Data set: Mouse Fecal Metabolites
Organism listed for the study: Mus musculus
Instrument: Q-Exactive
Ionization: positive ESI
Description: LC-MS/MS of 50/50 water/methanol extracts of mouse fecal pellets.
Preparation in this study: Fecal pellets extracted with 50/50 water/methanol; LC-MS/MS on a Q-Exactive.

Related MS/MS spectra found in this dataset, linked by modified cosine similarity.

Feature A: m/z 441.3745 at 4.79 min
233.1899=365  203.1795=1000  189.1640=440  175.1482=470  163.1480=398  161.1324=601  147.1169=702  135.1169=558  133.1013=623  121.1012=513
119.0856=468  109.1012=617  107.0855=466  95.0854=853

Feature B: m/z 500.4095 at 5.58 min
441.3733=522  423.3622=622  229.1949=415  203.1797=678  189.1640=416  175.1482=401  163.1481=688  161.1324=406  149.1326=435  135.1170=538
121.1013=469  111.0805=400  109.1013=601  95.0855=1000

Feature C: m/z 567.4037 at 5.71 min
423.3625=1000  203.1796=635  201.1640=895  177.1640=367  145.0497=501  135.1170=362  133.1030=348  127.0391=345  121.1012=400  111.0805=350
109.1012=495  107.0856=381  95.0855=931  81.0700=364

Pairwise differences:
B = A +C2H5NO (59.0351)
C = A +C6H6O3 (126.0293)

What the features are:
A: [M+H]+ of Soyaspongenol C (C30H48O2); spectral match. CC1(C)C=CC2(C)CCC3(C)C(=CCC4C5(C)CCC(O)C(C)(CO)C5CCC43C)C2C1 The isomer 22-Hydoxy-2-hopen-1-one (CC(C)(O)C1CCC2(C)C1CCC1(C)C2CCC2C3(C)C(=O)C=CC(C)(C)C3CCC21C) fits about as well.
B: Ion formula probably C32H54NO3+.
C: Composition C36H55O5+; not identified further. Class: Prenol lipids.
